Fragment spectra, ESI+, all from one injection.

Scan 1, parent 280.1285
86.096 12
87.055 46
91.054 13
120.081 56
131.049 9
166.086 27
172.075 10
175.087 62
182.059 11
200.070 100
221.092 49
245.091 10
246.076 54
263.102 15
[M+H]+ of asparaginyl-phenylalanine (C13H17N3O4); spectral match. c1ccccc1CC(NC(=O)C(N)CC(N)=O)C(=O)O. RT 0.7 min.
Peaks: m/z 263.102 C13H15N2O4+ (loss of NH3); m/z 245.091 C13H13N2O3+ (loss of H2O + NH3); m/z 221.092 C11H13N2O3+ (loss of C2H5NO); m/z 200.070 C12H10NO2+ (loss of CH8N2O2); m/z 182.059 C12H8NO+ (loss of CH10N2O3); m/z 175.087 C10H11N2O+ (loss of C3H7NO3); m/z 172.075 C11H10NO+ (loss of C2H8N2O3); m/z 166.086 C9H12NO2+ (loss of C4H6N2O2); m/z 131.049 C9H7O+ (loss of C4H11N3O3); m/z 120.081 C8H10N+ phenylalanine immonium; m/z 91.054 C7H7+ benzyl/tropylium; m/z 87.055 C3H7N2O+ (loss of C10H11NO3); m/z 86.096 C5H12N+ (loss of C8H6N2O4)

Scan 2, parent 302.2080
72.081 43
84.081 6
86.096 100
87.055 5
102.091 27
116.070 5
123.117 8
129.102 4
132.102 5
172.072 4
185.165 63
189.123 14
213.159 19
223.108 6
Best ion formula, uncertain: C14H28N3O4+. Confidence 0.63. RT 0.7 min.
Peaks: m/z 213.159 C11H21N2O2+ (loss of C3H7NO2); m/z 189.123 C8H17N2O3+ (loss of C6H11NO); m/z 185.165 C10H21N2O+ (loss of C4H7NO3); m/z 172.072 C6H10N3O3+ (loss of C8H18O); m/z 132.102 C6H14NO2+ (loss of C8H14N2O2); m/z 129.102 C6H13N2O+ (loss of C8H15NO3); m/z 123.117 C9H15+ (loss of C5H13N3O4); m/z 116.070 C5H10NO2+ (loss of C9H18N2O2); m/z 102.091 C5H12NO+; m/z 87.055 C3H7N2O+; m/z 86.096 C5H12N+; m/z 84.081 C5H10N+; m/z 72.081 C4H10N+
Ranked candidates for C14H27N3O4 [M+H]+: Leu-Val-Ala, CC(C)CC(N)C(=O)NC(C(=O)NC(C)C(=O)O)C(C)C 0.09; Leu-Ala-Val, CC(C)CC(N)C(=O)NC(C)C(=O)NC(C(=O)O)C(C)C 0.08; Ile-Val-Ala, CCC(C)C(N)C(=O)NC(C(=O)NC(C)C(=O)O)C(C)C 0.06; Val-Leu-Ala, CC(C)CC(NC(=O)C(N)C(C)C)C(=O)NC(C)C(=O)O 0.06; Val-Ile-Ala, CCC(C)C(NC(=O)C(N)C(C)C)C(=O)NC(C)C(=O)O 0.06; none of these 0.65

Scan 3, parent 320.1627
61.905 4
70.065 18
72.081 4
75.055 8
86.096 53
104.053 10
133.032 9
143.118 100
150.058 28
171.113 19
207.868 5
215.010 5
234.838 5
Likely formula C13H25N3O4S ([M+H]+, ion C13H26N3O4S+). Confidence 0.96. RT 1.8 min.
Peaks: m/z 171.113 C8H15N2O2+ (loss of C5H11NO2S); m/z 150.058 C5H12NO2S+ (loss of C8H14N2O2); m/z 143.118 C7H15N2O+ (loss of C6H11NO3S); m/z 133.032 C5H9O2S+ (loss of C8H17N3O2); m/z 104.053 C4H10NS+; m/z 86.096 C5H12N+; m/z 75.055 C2H7N2O+; m/z 72.081 C4H10N+; m/z 70.065 C4H8N+
Ranked candidates for C13H25N3O4S [M+H]+: Gly-Ile-Met, CCC(C)C(NC(=O)CN)C(=O)NC(CCSC)C(=O)O 0.17; none of these 0.83

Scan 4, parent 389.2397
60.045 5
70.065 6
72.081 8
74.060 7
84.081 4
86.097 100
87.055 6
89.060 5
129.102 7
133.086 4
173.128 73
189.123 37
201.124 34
Likely formula C17H32N4O6 ([M+H]+, ion C17H33N4O6+). Class: Polypeptides. Confidence 0.97. RT 2.5 min.
Peaks: m/z 201.124 C9H17N2O3+ (loss of C8H16N2O3); m/z 189.123 C8H17N2O3+; m/z 173.128 C8H17N2O2+; m/z 133.086 C6H13O3+; m/z 129.102 C6H13N2O+; m/z 89.060 C4H9O2+; m/z 87.055 C3H7N2O+; m/z 86.097 C5H12N+; m/z 84.081 C5H10N+; m/z 74.060 C3H8NO+; m/z 72.081 C4H10N+; m/z 70.065 C4H8N+; m/z 60.045 C2H6NO+
Ranked candidates for C17H32N4O6 [M+H]+: CC(C)CC(NC(=O)C(N)CO)C(=O)NC(CC(C)C)C(=O)NCC(=O)O (in silico) 0.12; CCC(C)C(NC(=O)C(N)CO)C(=O)NC(CC(C)C)C(=O)NCC(=O)O (in silico) 0.03; none of these 0.85

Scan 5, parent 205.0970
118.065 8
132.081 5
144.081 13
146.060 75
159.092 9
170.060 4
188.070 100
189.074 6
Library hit: Tryptophan; C11H12N2O2; [M+H]+; NC(Cc1c[nH]c2ccccc12)C(=O)O. Ambiguous: O=C(O)CNCc1c[nH]c2ccccc12 fits too. RT 0.8 min.
Peaks: m/z 188.070 C11H10NO2+ (loss of NH3); m/z 170.060 C11H8NO+ (loss of H2O + NH3); m/z 159.092 C10H11N2+ (loss of CH2O2); m/z 146.060 C9H8NO+ (loss of C2H5NO); m/z 144.081 C10H10N+ (loss of CH3NO2); m/z 132.081 C9H10N+ (loss of C2H3NO2); m/z 118.065 C8H8N+ (loss of C3H5NO2)

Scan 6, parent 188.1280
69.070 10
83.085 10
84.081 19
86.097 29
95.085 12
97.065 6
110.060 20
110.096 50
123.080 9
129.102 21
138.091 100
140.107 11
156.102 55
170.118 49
Likely formula C9H17NO3 ([M+H]+, ion C9H18NO3+). Confidence 0.96. RT 2.0 min.
Peaks: m/z 170.118 C9H16NO2+ (loss of H2O); m/z 156.102 C8H14NO2+ (loss of CH4O); m/z 140.107 C8H14NO+ (loss of CH4O2); m/z 138.091 C8H12NO+ (loss of CH6O2); m/z 123.080 C8H11O+ (loss of CH7NO2); m/z 110.096 C7H12N+ (loss of C2H6O3); m/z 110.060 C6H8NO+ (loss of C3H10O2); m/z 97.065 C6H9O+ (loss of C3H9NO2); m/z 95.085 C7H11+ (loss of C2H7NO3); m/z 86.097 C5H12N+ (loss of C4H6O3); m/z 84.081 C5H10N+ (loss of C4H8O3); m/z 83.085 C6H11+ (loss of C3H7NO3); m/z 69.070 C5H9+ (loss of C4H9NO3)

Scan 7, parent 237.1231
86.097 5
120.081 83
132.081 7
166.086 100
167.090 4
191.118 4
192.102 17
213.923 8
Likely formula C12H16N2O3 ([M+H]+, ion C12H17N2O3+). Class: Carboxylic acids and derivatives. Confidence 0.97. RT 0.8 min.
Peaks: m/z 192.102 C11H14NO2+ (loss of CH3NO); m/z 191.118 C11H15N2O+ (loss of CH2O2); m/z 166.086 C9H12NO2+ (loss of C3H5NO); m/z 132.081 C9H10N+ (loss of C3H7NO3); m/z 120.081 C8H10N+ (loss of C4H7NO3); m/z 86.097 C5H12N+ (loss of C7H5NO3)

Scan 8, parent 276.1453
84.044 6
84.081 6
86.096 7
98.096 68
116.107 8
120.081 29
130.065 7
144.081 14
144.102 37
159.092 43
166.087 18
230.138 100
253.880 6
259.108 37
Likely formula C12H21NO6 ([M+H]+, ion C12H22NO6+). Class: Carboxylic acids and derivatives. Confidence 0.96. RT 1.0 min.
Peaks: m/z 230.138 C11H20NO4+ (loss of CH2O2); m/z 166.087 C9H12NO2+ (loss of C3H10O4); m/z 144.102 C7H14NO2+ (loss of C5H8O4); m/z 144.081 C10H10N+ (loss of C2H12O6); m/z 130.065 C9H8N+ (loss of C3H14O6); m/z 120.081 C8H10N+ (loss of C4H12O6); m/z 116.107 C6H14NO+ (loss of C6H8O5); m/z 98.096 C6H12N+ (loss of C6H10O6); m/z 86.096 C5H12N+ (loss of C7H10O6); m/z 84.081 C5H10N+ (loss of C7H12O6); m/z 84.044 C4H6NO+ (loss of C8H16O5)

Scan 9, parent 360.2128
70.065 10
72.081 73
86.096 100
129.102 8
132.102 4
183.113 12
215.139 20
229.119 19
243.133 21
Likely formula C16H29N3O6 ([M+H]+, ion C16H30N3O6+). Confidence 0.98. RT 2.2 min.
Peaks: m/z 243.133 C11H19N2O4+ (loss of C5H11NO2); m/z 229.119 C10H17N2O4+ (loss of C6H13NO2); m/z 215.139 C10H19N2O3+ (loss of C6H11NO3); m/z 183.113 C9H15N2O2+ (loss of C7H15NO4); m/z 132.102 C6H14NO2+; m/z 129.102 C6H13N2O+; m/z 86.096 C5H12N+; m/z 72.081 C4H10N+; m/z 70.065 C4H8N+
Ranked candidates for C16H29N3O6 [M+H]+: Ile-Glu-Val, CCC(C)C(N)C(=O)NC(CCC(=O)O)C(=O)NC(C(=O)O)C(C)C 0.43; Leu-Glu-Val, CC(C)CC(N)C(=O)NC(CCC(=O)O)C(=O)NC(C(=O)O)C(C)C 0.09; none of these 0.48

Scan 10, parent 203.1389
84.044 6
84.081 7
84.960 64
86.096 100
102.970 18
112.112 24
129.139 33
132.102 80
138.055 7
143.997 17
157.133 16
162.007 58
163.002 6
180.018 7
Likely formula C9H18N2O3 ([M+H]+, ion C9H19N2O3+). Confidence 0.94. RT 0.9 min.
Peaks: m/z 157.133 C8H17N2O+ (loss of CH2O2); m/z 132.102 C6H14NO2+ (loss of C3H5NO); m/z 129.139 C7H17N2+ (loss of C2H2O3); m/z 112.112 C7H14N+ (loss of C2H5NO3); m/z 86.096 C5H12N+ (loss of C4H7NO3); m/z 84.081 C5H10N+ (loss of C4H9NO3); m/z 84.044 C4H6NO+ (loss of C5H13NO2)

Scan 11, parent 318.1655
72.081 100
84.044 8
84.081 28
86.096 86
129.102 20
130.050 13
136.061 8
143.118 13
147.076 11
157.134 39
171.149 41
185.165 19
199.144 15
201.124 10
Likely formula C13H23N3O6 ([M+H]+, ion C13H24N3O6+). Confidence 0.97. RT 0.4 min.
Peaks: m/z 201.124 C9H17N2O3+ (loss of C4H7NO3); m/z 199.144 C10H19N2O2+ (loss of C3H5NO4); m/z 185.165 C10H21N2O+ (loss of C3H3NO5); m/z 171.149 C9H19N2O+ (loss of C4H5NO5); m/z 157.134 C8H17N2O+ (loss of C5H7NO5); m/z 147.076 C5H11N2O3+ (loss of C8H13NO3); m/z 143.118 C7H15N2O+ (loss of C6H9NO5); m/z 130.050 C5H8NO3+ (loss of C8H16N2O3); m/z 129.102 C6H13N2O+ (loss of C7H11NO5); m/z 86.096 C5H12N+; m/z 84.081 C5H10N+; m/z 84.044 C4H6NO+; m/z 72.081 C4H10N+
Ranked candidates for C13H23N3O6 [M+H]+: Ala-Val-Glu, CC(N)C(=O)NC(C(=O)NC(CCC(=O)O)C(=O)O)C(C)C 0.09; Val-Ala-Glu, CC(NC(=O)C(N)C(C)C)C(=O)NC(CCC(=O)O)C(=O)O 0.07; Gly-Ile-Glu, CCC(C)C(NC(=O)CN)C(=O)NC(CCC(=O)O)C(=O)O 0.03; none of these 0.81

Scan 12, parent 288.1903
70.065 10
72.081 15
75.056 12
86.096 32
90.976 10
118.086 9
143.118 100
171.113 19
Likely formula C13H25N3O4 ([M+H]+, ion C13H26N3O4+). Confidence 0.96. RT 1.5 min.
Peaks: m/z 171.113 C8H15N2O2+ (loss of C5H11NO2); m/z 143.118 C7H15N2O+ (loss of C6H11NO3); m/z 118.086 C5H12NO2+ (loss of C8H14N2O2); m/z 86.096 C5H12N+; m/z 75.056 C2H7N2O+; m/z 72.081 C4H10N+; m/z 70.065 C4H8N+
Ranked candidates for C13H25N3O4 [M+H]+: Gly-Ile-Val, CCC(C)C(NC(=O)CN)C(=O)NC(C(=O)O)C(C)C 0.23; Gly-Leu-Val, CC(C)CC(NC(=O)CN)C(=O)NC(C(=O)O)C(C)C 0.07; none of these 0.70

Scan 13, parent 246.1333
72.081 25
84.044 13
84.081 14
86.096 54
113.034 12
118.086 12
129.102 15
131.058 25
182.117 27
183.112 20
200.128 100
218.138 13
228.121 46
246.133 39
The ion is C11H20NO5+. Confidence 0.95. RT 0.4 min.
Peaks: m/z 246.133 precursor; m/z 218.138 C10H20NO4+ (loss of CO); m/z 200.128 C10H18NO3+ (loss of CH2O2); m/z 182.117 C10H16NO2+ (loss of CH2O2 + H2O); m/z 118.086 C5H12NO2+ (loss of C6H8O3); m/z 86.096 C5H12N+ (loss of C6H8O5); m/z 84.081 C5H10N+ (loss of C6H10O5); m/z 84.044 C4H6NO+ (loss of C7H14O4); m/z 72.081 C4H10N+ (loss of C7H10O5)

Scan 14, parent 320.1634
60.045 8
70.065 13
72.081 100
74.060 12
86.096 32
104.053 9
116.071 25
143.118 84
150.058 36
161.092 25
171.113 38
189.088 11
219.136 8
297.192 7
Likely formula C13H25N3O4S ([M+H]+, ion C13H26N3O4S+). Confidence 0.96. RT 0.9 min.
Peaks: m/z 189.088 C7H13N2O4+ (loss of C6H13NS); m/z 171.113 C8H15N2O2+ (loss of C5H11NO2S); m/z 161.092 C6H13N2O3+ (loss of C7H13NOS); m/z 150.058 C5H12NO2S+ (loss of C8H14N2O2); m/z 143.118 C7H15N2O+ (loss of C6H11NO3S); m/z 116.071 C5H10NO2+; m/z 104.053 C4H10NS+; m/z 86.096 C5H12N+; m/z 74.060 C3H8NO+; m/z 72.081 C4H10N+; m/z 70.065 C4H8N+; m/z 60.045 C2H6NO+

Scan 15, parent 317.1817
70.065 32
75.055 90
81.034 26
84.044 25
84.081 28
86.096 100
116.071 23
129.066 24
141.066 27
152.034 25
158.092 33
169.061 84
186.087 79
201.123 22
Likely formula C13H24N4O5 ([M+H]+, ion C13H25N4O5+). Confidence 0.97. RT 0.6 min.
Peaks: m/z 201.123 C9H17N2O3+ (loss of C4H8N2O2); m/z 186.087 C7H12N3O3+ (loss of C6H13NO2); m/z 169.061 C7H9N2O3+ (loss of C6H16N2O2); m/z 158.092 C6H12N3O2+ (loss of C7H13NO3); m/z 152.034 C7H6NO3+ (loss of C6H19N3O2); m/z 141.066 C6H9N2O2+ (loss of C7H16N2O3); m/z 129.066 C5H9N2O2+ (loss of C8H16N2O3); m/z 116.071 C5H10NO2+; m/z 86.096 C5H12N+; m/z 84.081 C5H10N+; m/z 84.044 C4H6NO+; m/z 81.034 C5H5O+; m/z 75.055 C2H7N2O+; m/z 70.065 C4H8N+

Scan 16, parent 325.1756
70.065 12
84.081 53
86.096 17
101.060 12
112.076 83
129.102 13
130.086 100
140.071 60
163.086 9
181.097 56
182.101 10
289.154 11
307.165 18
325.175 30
Best ion formula, uncertain: C16H25N2O5+. Confidence 0.63. RT 2.4 min.
Peaks: m/z 325.175 precursor; m/z 307.165 C16H23N2O4+ (loss of H2O); m/z 289.154 C16H21N2O3+ (loss of 2 H2O); m/z 181.097 C9H13N2O2+ (loss of C7H12O3); m/z 163.086 C9H11N2O+ (loss of C7H14O4); m/z 140.071 C7H10NO2+ (loss of C9H15NO3); m/z 130.086 C6H12NO2+ (loss of C10H13NO3); m/z 129.102 C6H13N2O+ (loss of C10H12O4); m/z 112.076 C6H10NO+; m/z 101.060 C5H9O2+; m/z 86.096 C5H12N+; m/z 84.081 C5H10N+; m/z 70.065 C4H8N+

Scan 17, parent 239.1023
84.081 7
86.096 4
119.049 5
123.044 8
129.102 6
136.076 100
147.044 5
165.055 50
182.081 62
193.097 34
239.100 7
Level 2: Gly-Tyr | C11H14N2O4 | [M+H]+ | NCC(=O)NC(Cc1ccc(O)cc1)C(=O)O. RT 0.4 min.
Peaks: m/z 239.100 precursor; m/z 193.097 C10H13N2O2+ (loss of CH2O2); m/z 182.081 C9H12NO3+ (loss of C2H3NO); m/z 165.055 C9H9O3+ (loss of C2H6N2O); m/z 147.044 C9H7O2+ (loss of C2H8N2O2); m/z 136.076 C8H10NO+ tyrosine immonium; m/z 123.044 C7H7O2+ (loss of C4H8N2O2); m/z 119.049 C8H7O+ (loss of C3H8N2O3); m/z 86.096 C5H12N+ (loss of C6H3NO4); m/z 84.081 C5H10N+ (loss of C6H5NO4)

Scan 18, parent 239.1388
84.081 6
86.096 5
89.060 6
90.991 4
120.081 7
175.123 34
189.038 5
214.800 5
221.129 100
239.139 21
Likely formula C12H18N2O3 ([M+H]+, ion C12H19N2O3+). Confidence 0.81. RT 2.1 min.
Peaks: m/z 239.139 precursor; m/z 221.129 C12H17N2O2+ (loss of H2O); m/z 175.123 C11H15N2+ (loss of CH2O2 + H2O); m/z 120.081 C8H10N+ (loss of C4H9NO3); m/z 86.096 C5H12N+ (loss of C7H7NO3); m/z 84.081 C5H10N+ (loss of C7H9NO3)

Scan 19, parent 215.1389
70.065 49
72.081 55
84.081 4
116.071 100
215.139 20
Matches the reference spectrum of Valylproline. Formula C10H18N2O3, ion [M+H]+, structure CC(C)C(N)C(=O)N1CCCC1C(=O)O. RT 0.4 min.
Peaks: m/z 215.139 precursor; m/z 116.071 C5H10NO2+ (loss of C5H9NO); m/z 84.081 C5H10N+ (loss of C5H9NO3); m/z 72.081 C4H10N+ valine immonium; m/z 70.065 C4H8N+ pyrrolinium (proline/pyrrolidine immonium)

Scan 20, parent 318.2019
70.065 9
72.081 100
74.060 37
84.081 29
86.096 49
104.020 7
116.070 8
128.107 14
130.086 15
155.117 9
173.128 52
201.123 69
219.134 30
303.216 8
Likely formula C14H27N3O5 ([M+H]+, ion C14H28N3O5+). Confidence 0.97. RT 1.1 min.
Peaks: m/z 219.134 C9H19N2O4+ (loss of C5H9NO); m/z 201.123 C9H17N2O3+ (loss of C5H11NO2); m/z 173.128 C8H17N2O2+ (loss of C6H11NO3); m/z 155.117 C8H15N2O+ (loss of C6H13NO4); m/z 130.086 C6H12NO2+ (loss of C8H16N2O3); m/z 128.107 C7H14NO+ (loss of C7H14N2O4); m/z 116.070 C5H10NO2+; m/z 86.096 C5H12N+; m/z 84.081 C5H10N+; m/z 74.060 C3H8NO+; m/z 72.081 C4H10N+; m/z 70.065 C4H8N+
Ranked candidates for C14H27N3O5 [M+H]+: Val-Thr-Val, CC(C)C(N)C(=O)NC(C(=O)NC(C(=O)O)C(C)C)C(C)O 0.49; none of these 0.51

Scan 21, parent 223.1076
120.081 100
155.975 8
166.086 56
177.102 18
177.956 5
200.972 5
Glycyl-L-phenylalanine, C11H14N2O3, [M+H]+, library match (level 2). SMILES O=C(O)C(Cc1ccccc1)NC(=O)CN. RT 0.8 min.
Peaks: m/z 177.102 C10H13N2O+ (loss of CH2O2); m/z 166.086 C9H12NO2+ (loss of C2H3NO); m/z 120.081 C8H10N+ phenylalanine immonium

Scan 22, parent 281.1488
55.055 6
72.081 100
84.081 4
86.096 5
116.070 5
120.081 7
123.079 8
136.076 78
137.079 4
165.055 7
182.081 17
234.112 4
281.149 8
Formula C14H20N2O4, ion [M+H]+. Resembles Val-Tyr (CC(C)C(N)C(=O)NC(Cc1ccc(O)cc1)C(=O)O) but not peak for peak; possibly an isomer. Alternative with the same formula: Tyrosyl-Valine (CC(C)C(NC(=O)C(N)Cc1ccc(O)cc1)C(=O)O). RT 0.6 min.
Peaks: m/z 281.149 precursor; m/z 182.081 C9H12NO3+ (loss of C5H9NO); m/z 165.055 C9H9O3+ (loss of C5H12N2O); m/z 136.076 C8H10NO+ (loss of C6H11NO3); m/z 72.081 C4H10N+; m/z 55.055 C4H7+

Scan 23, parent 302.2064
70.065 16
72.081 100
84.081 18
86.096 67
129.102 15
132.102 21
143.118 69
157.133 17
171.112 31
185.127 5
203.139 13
Likely formula C14H27N3O4 ([M+H]+, ion C14H28N3O4+). Confidence 0.98. RT 2.2 min.
Peaks: m/z 203.139 C9H19N2O3+ (loss of C5H9NO); m/z 171.112 C8H15N2O2+ (loss of C6H13NO2); m/z 157.133 C8H17N2O+ (loss of C6H11NO3); m/z 143.118 C7H15N2O+ (loss of C7H13NO3); m/z 132.102 C6H14NO2+ (loss of C8H14N2O2); m/z 129.102 C6H13N2O+ (loss of C8H15NO3); m/z 86.096 C5H12N+; m/z 84.081 C5H10N+; m/z 72.081 C4H10N+; m/z 70.065 C4H8N+
Ranked candidates for C14H27N3O4 [M+H]+: Ala-Val-Ile, CCC(C)C(NC(=O)C(NC(=O)C(C)N)C(C)C)C(=O)O 0.17; Ala-Val-Leu, CC(C)CC(NC(=O)C(NC(=O)C(C)N)C(C)C)C(=O)O 0.12; none of these 0.71

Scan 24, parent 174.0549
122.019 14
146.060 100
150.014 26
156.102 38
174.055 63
Likely formula C10H7NO2 ([M+H]+, ion C10H8NO2+). Confidence 0.98. RT 1.1 min.
Peaks: m/z 174.055 precursor; m/z 146.060 C9H8NO+ (loss of CO)
Ranked candidates for C10H7NO2 [M+H]+: 2-quinolinecarboxylic acid, O=C(O)c1ccc2ccccc2n1 0.38; none of these 0.62

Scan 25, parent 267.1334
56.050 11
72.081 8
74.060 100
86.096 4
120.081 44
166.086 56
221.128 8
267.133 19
Neutral formula C13H18N2O4 ([M+H]+); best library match H-Thr-Phe-OH, SMILES CC(O)C(N)C(=O)NC(Cc1ccccc1)C(=O)O. RT 0.8 min.
Peaks: m/z 267.133 precursor; m/z 221.128 C12H17N2O2+ (loss of CH2O2); m/z 166.086 C9H12NO2+ (loss of C4H7NO2); m/z 120.081 C8H10N+ phenylalanine immonium; m/z 86.096 C5H12N+ (loss of C8H7NO4); m/z 74.060 C3H8NO+ (loss of C10H11NO3); m/z 72.081 C4H10N+ (loss of C9H9NO4); m/z 56.050 C3H6N+

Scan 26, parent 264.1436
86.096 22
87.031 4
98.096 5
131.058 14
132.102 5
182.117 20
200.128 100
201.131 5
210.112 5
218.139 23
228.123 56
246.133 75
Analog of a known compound (CC(C)CC(NC(C=O)C(O)C(O)C(O)CO)C(=O)O); mass difference -30.0106, -CH2O. 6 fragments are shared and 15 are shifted. So [M+H]+ of C11H21NO6. The link is tentative. RT 0.4 min.
Peaks: m/z 246.133 C11H20NO5+ (loss of H2O); m/z 228.123 C11H18NO4+ (loss of 2 H2O); m/z 218.139 C10H20NO4+ (loss of CH2O2); m/z 210.112 C11H16NO3+ (loss of 3 H2O); m/z 200.128 C10H18NO3+ (loss of CH2O2 + H2O); m/z 182.117 C10H16NO2+ (loss of CH6O4); m/z 132.102 C6H14NO2+ (loss of C5H8O4); m/z 98.096 C6H12N+ (loss of C5H10O6); m/z 86.096 C5H12N+ (loss of C6H10O6)

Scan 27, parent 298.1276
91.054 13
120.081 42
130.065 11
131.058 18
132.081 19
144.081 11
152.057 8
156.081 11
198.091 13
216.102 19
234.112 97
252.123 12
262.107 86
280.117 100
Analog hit: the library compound | O=CC(NC(Cc1ccccc1)C(=O)O)C(O)C(O)C(O)CO | [M+H]+ | delta -30.0106 | -CH2O. (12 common, 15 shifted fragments) So [M+H]+ of C14H19NO6. The link is tentative. RT 0.5 min.
Peaks: m/z 280.117 C14H18NO5+ (loss of H2O); m/z 262.107 C14H16NO4+ (loss of 2 H2O); m/z 252.123 C13H18NO4+ (loss of CH2O2); m/z 234.112 C13H16NO3+ (loss of CH2O2 + H2O); m/z 216.102 C13H14NO2+ (loss of CH6O4); m/z 198.091 C13H12NO+ (loss of CH8O5); m/z 156.081 C11H10N+ (loss of C3H10O6); m/z 144.081 C10H10N+ (loss of C4H10O6); m/z 132.081 C9H10N+ (loss of C5H10O6); m/z 130.065 C9H8N+ (loss of C5H12O6); m/z 120.081 C8H10N+ (loss of C6H10O6); m/z 91.054 C7H7+

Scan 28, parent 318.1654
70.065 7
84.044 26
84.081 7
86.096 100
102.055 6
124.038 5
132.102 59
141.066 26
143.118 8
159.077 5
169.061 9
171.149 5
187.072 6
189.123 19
Likely formula C13H23N3O6 ([M+H]+, ion C13H24N3O6+). Confidence 0.98. RT 0.9 min.
Peaks: m/z 189.123 C8H17N2O3+ (loss of C5H7NO3); m/z 187.072 C7H11N2O4+ (loss of C6H13NO2); m/z 171.149 C9H19N2O+ (loss of C4H5NO5); m/z 169.061 C7H9N2O3+ (loss of C6H15NO3); m/z 143.118 C7H15N2O+ (loss of C6H9NO5); m/z 141.066 C6H9N2O2+ (loss of C7H15NO4); m/z 132.102 C6H14NO2+ (loss of C7H10N2O4); m/z 102.055 C4H8NO2+; m/z 86.096 C5H12N+; m/z 84.081 C5H10N+; m/z 84.044 C4H6NO+; m/z 70.065 C4H8N+
Ranked candidates for C13H23N3O6 [M+H]+: Glu-Gly-Leu, CC(C)CC(NC(=O)CNC(=O)C(N)CCC(=O)O)C(=O)O 0.16; Glu-Gly-Ile, CCC(C)C(NC(=O)CNC(=O)C(N)CCC(=O)O)C(=O)O 0.08; none of these 0.76

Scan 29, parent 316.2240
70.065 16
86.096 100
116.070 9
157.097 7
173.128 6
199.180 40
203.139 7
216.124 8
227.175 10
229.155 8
Likely formula C15H29N3O4 ([M+H]+, ion C15H30N3O4+). Class: Polypeptides. Confidence 0.96. RT 1.1 min.
Peaks: m/z 229.155 C11H21N2O3+ (loss of C4H9NO); m/z 227.175 C12H23N2O2+ (loss of C3H7NO2); m/z 216.124 C10H18NO4+ (loss of C5H12N2); m/z 203.139 C9H19N2O3+ (loss of C6H11NO); m/z 199.180 C11H23N2O+ (loss of C4H7NO3); m/z 173.128 C8H17N2O2+ (loss of C7H13NO2); m/z 157.097 C7H13N2O2+ (loss of C8H17NO2); m/z 116.070 C5H10NO2+; m/z 86.096 C5H12N+; m/z 70.065 C4H8N+
Ranked candidates for C15H29N3O4 [M+H]+: Ile-Ile-Ala, CCC(C)C(N)C(=O)NC(C(=O)NC(C)C(=O)O)C(C)CC 0.08; Leu-Leu-Ala, CC(C)CC(N)C(=O)NC(CC(C)C)C(=O)NC(C)C(=O)O 0.06; Ile-Leu-Ala, CCC(C)C(N)C(=O)NC(CC(C)C)C(=O)NC(C)C(=O)O 0.06; Leu-Ile-Ala, CCC(C)C(NC(=O)C(N)CC(C)C)C(=O)NC(C)C(=O)O 0.05; none of these 0.75

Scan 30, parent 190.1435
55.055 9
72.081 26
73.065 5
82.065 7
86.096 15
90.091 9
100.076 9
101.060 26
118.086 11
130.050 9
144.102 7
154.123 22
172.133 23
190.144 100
Likely formula C9H19NO3 ([M+H]+, ion C9H20NO3+). Confidence 0.98. RT 0.4 min.
Peaks: m/z 190.144 precursor; m/z 172.133 C9H18NO2+ (loss of H2O); m/z 154.123 C9H16NO+ (loss of 2 H2O); m/z 144.102 C7H14NO2+ (loss of C2H6O); m/z 118.086 C5H12NO2+ (loss of C4H8O); m/z 101.060 C5H9O2+ (loss of C4H11NO); m/z 100.076 C5H10NO+ (loss of C4H10O2); m/z 90.091 C4H12NO+ (loss of C5H8O2); m/z 86.096 C5H12N+ (loss of C4H8O3); m/z 82.065 C5H8N+ (loss of C4H12O3); m/z 73.065 C4H9O+ (loss of C5H11NO2); m/z 72.081 C4H10N+ (loss of C5H10O3); m/z 55.055 C4H7+ (loss of C5H13NO3)
Ranked candidates for C9H19NO3 [M+H]+: CC(O)C(C)NCCCCC(=O)O (in silico) 0.08; 5-(4-hydroxybutylamino)pentanoic acid, O=C(O)CCCCNCCCCO 0.07; none of these 0.85

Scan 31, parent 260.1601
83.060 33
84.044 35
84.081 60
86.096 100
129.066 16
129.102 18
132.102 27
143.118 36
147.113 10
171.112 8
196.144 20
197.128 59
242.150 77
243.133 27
Likely formula C11H21N3O4 ([M+H]+, ion C11H22N3O4+). Confidence 0.97. RT 0.5 min.
Peaks: m/z 243.133 C11H19N2O4+ (loss of NH3); m/z 242.150 C11H20N3O3+ (loss of H2O); m/z 197.128 C10H17N2O2+ (loss of CH5NO2); m/z 196.144 C10H18N3O+ (loss of CH2O2 + H2O); m/z 171.112 C8H15N2O2+ (loss of C3H7NO2); m/z 147.113 C6H15N2O2+ (loss of C5H7NO2); m/z 143.118 C7H15N2O+ (loss of C4H7NO3); m/z 132.102 C6H14NO2+ (loss of C5H8N2O2); m/z 129.102 C6H13N2O+ (loss of C5H9NO3); m/z 129.066 C5H9N2O2+ (loss of C6H13NO2); m/z 86.096 C5H12N+ (loss of C6H10N2O4); m/z 84.081 C5H10N+ (loss of C6H12N2O4); m/z 84.044 C4H6NO+ (loss of C7H16N2O3); m/z 83.060 C4H7N2+ (loss of C7H15NO4)
Ranked candidates for C11H21N3O4 [M+H]+: Gln-Ile, CCC(C)C(NC(=O)C(N)CCC(N)=O)C(=O)O 0.10; Gln-Leu, CC(C)CC(NC(=O)C(N)CCC(N)=O)C(=O)O 0.06; none of these 0.84

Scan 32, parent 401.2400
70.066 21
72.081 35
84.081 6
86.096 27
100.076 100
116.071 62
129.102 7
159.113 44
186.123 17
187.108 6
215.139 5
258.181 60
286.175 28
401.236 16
Likely formula C18H32N4O6 ([M+H]+, ion C18H33N4O6+). Confidence 0.98. RT 2.3 min.
Peaks: m/z 401.236 precursor; m/z 286.175 C13H24N3O4+ (loss of C5H9NO2); m/z 258.181 C12H24N3O3+ (loss of C6H9NO3); m/z 215.139 C10H19N2O3+ (loss of C8H14N2O3); m/z 187.108 C8H15N2O3+; m/z 186.123 C8H16N3O2+; m/z 159.113 C7H15N2O2+; m/z 129.102 C6H13N2O+; m/z 116.071 C5H10NO2+; m/z 100.076 C5H10NO+; m/z 86.096 C5H12N+; m/z 84.081 C5H10N+; m/z 72.081 C4H10N+; m/z 70.066 C4H8N+

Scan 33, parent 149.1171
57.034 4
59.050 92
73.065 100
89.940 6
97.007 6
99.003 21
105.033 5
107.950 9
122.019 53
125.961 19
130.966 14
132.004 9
Likely formula C7H16O3 ([M+H]+, ion C7H17O3+). Confidence 0.94. RT 1.3 min.
Peaks: m/z 73.065 C4H9O+ (loss of C3H8O2); m/z 59.050 C3H7O+ (loss of C4H10O2); m/z 57.034 C3H5O+ (loss of C4H12O2)

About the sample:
Organism: Rattus norvegicus
Mass spectrometer: maXis
Material: feces
Method: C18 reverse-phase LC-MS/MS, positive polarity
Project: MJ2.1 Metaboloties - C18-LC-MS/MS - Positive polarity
